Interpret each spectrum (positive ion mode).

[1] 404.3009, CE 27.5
55.0552:41[C4H7+] 56.9658:43 67.0552:97[C5H7+] 69.0706:42[C5H9+] 79.0551:69[C6H7+] 81.0706:100[C6H9+] 91.0547:58[C7H7+] 93.0705:83[C7H9+] 95.0860:58[C7H11+] 105.0704:35[C8H9+] 107.0863:39[C8H11+] 109.1015:37[C8H13+] 133.1013:25[C10H13+] 159.1169:31[C12H15+] 229.1440:28[C12H21O4+] 269.1746:83 277.2159:28[C18H29O2+] 351.2527:37[C21H35O4+ (loss of 2 H2O + NH3)]
Result: Ion C21H42NO6+, likely [M+NH4]+ of C21H38O6; structure open.

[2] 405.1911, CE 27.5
79.0550:8 91.0549:7 95.0498:8[C6H7O+] 105.0704:7[C8H9+] 107.0496:32[C7H7O+] 123.0445:14[C7H7O2+] 145.1012:8[C11H13+] 163.0755:6[C10H11O2+] 167.0705:100[C9H11O3+] 173.0964:9[C12H13O+] 181.0499:22[C9H9O4+] 181.0858:10[C10H13O3+] 183.0649:7[C9H11O4+] 195.1021:15[C11H15O3+] 201.0911:17[C13H13O2+] 219.1018:17[C13H15O3+] 233.1171:8[C14H17O3+] 251.1282:37[C14H19O4+ (*C1OC(c2cc(OC)c(O)c(OC)c2)C(C)C1C)]
Result: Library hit: Fragransin B2; C22H28O7; [M+H]+; COc1cc(C2OC(c3cc(OC)c(O)c(OC)c3)C(C)C2C)cc(OC)c1O.

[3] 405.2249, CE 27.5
56.9655:1 67.0552:3[C5H7+] 69.0707:1[C5H9+] 81.0707:2[C6H9+] 85.0290:1[C4H5O2+] 91.0551:1[C7H7+] 93.0704:1[C7H9+] 95.0496:1[C6H7O+] 95.0861:2[C7H11+] 105.0703:2[C8H9+] 107.0497:1[C7H7O+] 107.0859:1[C8H11+] 109.1019:1[C8H13+] 119.0863:1[C9H11+] 145.1014:1[C11H13+] 167.0708:5[C9H11O3+] 361.1205:2 405.2251:100[precursor]
Result: Ion C21H34NaO6+, likely [M+Na]+ of C21H34O6; structure open.

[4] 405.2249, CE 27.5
55.0549:5[C4H7+] 67.0549:5[C5H7+] 69.0704:3[C5H9+] 79.0548:4[C6H7+] 81.0705:6[C6H9+] 91.0547:4[C7H7+] 93.0702:4[C7H9+] 95.0861:6[C7H11+] 105.0705:5[C8H9+] 107.0856:4[C8H11+] 109.1014:3[C8H13+] 119.0857:4[C9H11+] 131.0855:3[C10H11+] 133.1012:4[C10H13+] 145.1009:3[C11H13+] 307.1510:3 387.2140:52[C21H32NaO5+ (loss of H2O)] 405.2240:100[precursor]
Result: Ion C21H34NaO6+, likely [M+Na]+ of C21H34O6; structure open.

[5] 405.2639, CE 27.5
67.0551:71[C5H7+] 69.0344:36[C4H5O+] 69.0707:35[C5H9+] 79.0549:55[C6H7+] 81.0706:86[C6H9+] 91.0548:54[C7H7+] 93.0705:90[C7H9+] 95.0861:64[C7H11+] 105.0705:69[C8H9+] 107.0860:43[C8H11+] 119.0860:55[C9H11+] 121.1014:38[C9H13+] 131.0861:42[C10H11+] 133.1014:42[C10H13+] 147.1171:40[C11H15+] 369.2414:37 387.2531:50[C24H35O4+ (loss of H2O)] 405.2627:100[precursor]
Result: Ion formula C24H37O5+; adduct and structure open.

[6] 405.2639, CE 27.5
67.0551:71[C5H7+] 69.0344:36[C4H5O+] 69.0707:35[C5H9+] 79.0549:55[C6H7+] 81.0706:86[C6H9+] 91.0548:54[C7H7+] 93.0705:90[C7H9+] 95.0861:64[C7H11+] 105.0705:69[C8H9+] 107.0860:43[C8H11+] 119.0860:55[C9H11+] 121.1014:38[C9H13+] 131.0861:42[C10H11+] 133.1014:42[C10H13+] 147.1171:40[C11H15+] 369.2414:37 387.2531:50[C24H35O4+ (loss of H2O)] 405.2627:100[precursor]
Result: Ion formula C24H37O5+; adduct and structure open.

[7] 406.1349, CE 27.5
69.0343:32[C4H5O+] 81.0343:37[C5H5O+] 85.0291:100[C4H5O2+] 87.0083:30[C3H3O3+] 97.0290:41[C5H5O2+] 99.0447:18[C5H7O2+] 105.0187:26[C3H5O4+] 109.0290:92[C6H5O2+] 121.0287:16[C7H5O2+] 127.0393:64[C6H7O3+] 141.0549:37[C7H9O3+] 145.0496:31[C6H9O4+] 159.0292:20[C6H7O5+] 163.0392:58[C9H7O3+] 165.0548:18[C9H9O3+] 207.0654:17[C11H11O4+] 249.0760:16[C13H13O5+] 259.1111:18
Result: Ion C16H24NO11+, likely [M+NH4]+ of C16H20O11; structure open.
Candidates for C16H20O11 [M+NH4]+, with the chance of each: COc1cc(OC2OC(COC(=O)CC(=O)O)C(O)C(O)C2O)ccc1O (in silico) 0.13; something else 0.87

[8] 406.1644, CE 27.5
58.9959:13[C2H3S+] 76.0223:25[C2H6NS+] 81.0706:21[C6H9+] 84.0451:29[C4H6NO+] 86.9906:8[C3H3OS+] 87.0269:7[C4H7S+] 98.0969:14[C6H12N+] 113.0423:8[C6H9S+] 116.0169:25[C4H6NOS+] 130.0503:8[C5H8NO3+] 144.0115:9[C5H6NO2S+] 156.0842:20[C8H14NS+] 156.1020:10[C8H14NO2+] 157.0682:8[C8H13OS+] 162.0222:24[C5H8NO3S+] 174.0949:13[C8H16NOS+] 179.0486:9 259.1114:100[C11H19N2O3S+]
Result: Ion C16H28N3O7S+, likely [M+H]+ of C16H27N3O7S; structure open.
Candidates for C16H27N3O7S [M+H]+, with the chance of each: CCCC(CC=O)SCC(NC(=O)CCC(N)C(=O)O)C(=O)NCC(=O)O 0.30; something else 0.70

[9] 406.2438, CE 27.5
69.0344:8[C4H5O+] 85.0291:19[C4H5O2+] 91.0548:52[C7H7+] 93.0705:11[C7H9+] 95.0863:17[C7H11+] 105.0708:11[C8H9+] 107.0859:12[C8H11+] 109.1014:8[C8H13+] 121.1016:14[C9H13+] 133.1014:100[C10H13+] 149.1326:7[C11H17+] 151.1119:23[C10H15O+] 163.1484:7[C12H19+] 167.0708:19[C9H11O3+] 168.0739:14 173.1327:41[C13H17+] 191.1431:53[C13H19O+] 209.1540:23[C13H21O2+]
Result: Ion C19H36NO8+, likely [M+NH4]+ of C19H32O8; structure open.
Candidates for C19H32O8 [M+NH4]+, with the chance of each: CC(=O)CCC1=C(C)C(OC2OC(CO)C(O)C(O)C2O)C(O)CC1(C)C 0.06; Icariside B8, CC(=O)CCC1=C(C)C(O)C(OC2OC(CO)C(O)C(O)C2O)CC1(C)C 0.06; CC(=O)CCC1C(C)=CC(OC2OC(CO)C(O)C(O)C2O)C(O)C1(C)C 0.03; something else 0.85

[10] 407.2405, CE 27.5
67.0551:5[C5H7+] 69.0707:2[C5H9+] 79.0549:3[C6H7+] 81.0707:5[C6H9+] 91.0547:3[C7H7+] 93.0704:3[C7H9+] 95.0861:4[C7H11+] 105.0702:2[C8H9+] 107.0862:2[C8H11+] 109.1018:3[C8H13+] 119.0859:4[C9H11+] 133.1013:3[C10H13+] 307.1512:2[C15H24NaO5+] 389.2300:43[C21H34NaO5+ (loss of H2O)] 390.2339:2 407.2406:100[precursor]
Result: Ion C21H36NaO6+, likely [M+Na]+ of C21H36O6; structure open.

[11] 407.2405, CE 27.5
56.9656:3 67.0551:3[C5H7+] 79.0549:2[C6H7+] 81.0705:4[C6H9+] 91.0547:3[C7H7+] 95.0860:4[C7H11+] 109.1014:2[C8H13+] 333.1725:6 389.2302:51[C21H34NaO5+ (loss of H2O)] 407.2408:100[precursor]
Result: Ion C21H36NaO6+, likely [M+Na]+ of C21H36O6; structure open.

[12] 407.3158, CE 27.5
67.0548:6[C5H7+] 79.0548:5[C6H7+] 81.0706:12[C6H9+] 91.0548:15[C7H7+] 93.0704:20[C7H9+] 95.0863:12[C7H11+] 105.0703:20[C8H9+] 107.0860:33[C8H11+] 109.1016:10[C8H13+] 119.0858:7[C9H11+] 121.0649:6[C8H9O+] 121.1011:5[C9H13+] 133.1013:45[C10H13+] 135.1169:13[C10H15+] 161.0960:22[C11H13O+] 169.0259:6 179.1068:100[C11H15O2+] 197.1174:6[C11H17O3+]
Result: Ion formula C25H43O4+; adduct and structure open.

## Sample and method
Species named by the depositors: Phyllostachys edulis
Instrument: Q Exactive
Data set: Reference metabolome of Phyllostachys edulis, several tissues, redundant spectra removed
